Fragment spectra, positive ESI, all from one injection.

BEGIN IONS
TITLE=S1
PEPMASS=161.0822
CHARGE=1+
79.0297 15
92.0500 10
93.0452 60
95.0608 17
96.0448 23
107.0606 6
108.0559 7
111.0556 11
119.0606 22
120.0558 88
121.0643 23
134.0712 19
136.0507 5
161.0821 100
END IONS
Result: Ion formula C8H9N4+; adduct and structure open. Eluted at 17 s.
Peak formulas, by exact mass: 161.0821 C8H9N4+ precursor; 134.0712 C7H8N3+ loss of HCN; 121.0643 C6H7N3+•; 120.0558 C6H6N3+ loss of C2H3N; 119.0606 C7H7N2+ loss of CH2N2; 108.0559 C5H6N3+ loss of C3H3N; 107.0606 C6H7N2+ loss of C2H2N2; 95.0608 C5H7N2+ loss of C3H2N2; 93.0452 C5H5N2+ loss of C3H4N2; 92.0500 C6H6N+ loss of C2H3N3; 79.0297 C4H3N2+ loss of C4H6N2

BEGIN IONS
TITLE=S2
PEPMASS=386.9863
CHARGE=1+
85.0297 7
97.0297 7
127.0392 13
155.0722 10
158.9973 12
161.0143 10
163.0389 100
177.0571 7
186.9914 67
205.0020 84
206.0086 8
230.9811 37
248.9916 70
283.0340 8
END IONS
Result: Unknown. Eluted at 35 s.

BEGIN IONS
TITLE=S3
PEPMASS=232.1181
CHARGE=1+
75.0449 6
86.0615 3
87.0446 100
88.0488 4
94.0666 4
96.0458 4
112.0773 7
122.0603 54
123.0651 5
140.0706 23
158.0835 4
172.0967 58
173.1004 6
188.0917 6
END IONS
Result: Best ion formula, uncertain: C10H18NO5+. Eluted at 35 s.
Peak formulas, by exact mass: 188.0917 C8H14NO4+ loss of C2H4O; 172.0967 C8H14NO3+ loss of C2H4O2; 140.0706 C7H10NO2+ loss of C3H8O3; 122.0603 C7H8NO+; 87.0446 C4H7O2+; 75.0449 C3H7O2+
Ranked candidates for C10H17NO5 [M+H]+: 2-[acetyl(2-acetyloxyethyl)amino]ethyl acetate, CC(=O)OCCN(CCOC(C)=O)C(C)=O, p=0.20; other, p=0.80

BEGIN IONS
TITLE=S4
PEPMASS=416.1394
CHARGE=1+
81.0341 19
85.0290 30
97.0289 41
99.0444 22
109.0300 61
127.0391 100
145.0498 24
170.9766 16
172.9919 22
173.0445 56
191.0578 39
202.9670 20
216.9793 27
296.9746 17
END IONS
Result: Ion formula C14H26NO13+; adduct and structure open. Likely class: Organooxygen compounds. Eluted at 35 s.
Peak formulas, by exact mass: 202.9670 C2H3O11+; 191.0578 C10H9NO3+•; 173.0445 C7H9O5+; 145.0498 C6H9O4+; 127.0391 C6H7O3+; 99.0444 C5H7O2+; 97.0289 C5H5O2+; 85.0290 C4H5O2+; 81.0341 C5H5O+

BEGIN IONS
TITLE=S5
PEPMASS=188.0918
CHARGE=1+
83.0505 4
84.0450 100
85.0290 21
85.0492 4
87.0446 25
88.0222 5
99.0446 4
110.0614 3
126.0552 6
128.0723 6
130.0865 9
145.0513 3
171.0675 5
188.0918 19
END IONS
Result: Ion formula C8H14NO4+; adduct and structure open. Eluted at 8 s.
Peak formulas, by exact mass: 188.0918 C8H14NO4+ precursor; 130.0865 C6H12NO2+ loss of C2H2O2; 126.0552 C6H8NO2+ loss of C2H6O2; 99.0446 C5H7O2+ loss of C3H7NO2; 87.0446 C4H7O2+; 85.0290 C4H5O2+; 84.0450 C4H6NO+

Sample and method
Species: Zea mays
MS platform: Q-Exactive
Method: Q-Exactive LC-MS/MS
Health: healthy
Title: 3D-Maize I
Repository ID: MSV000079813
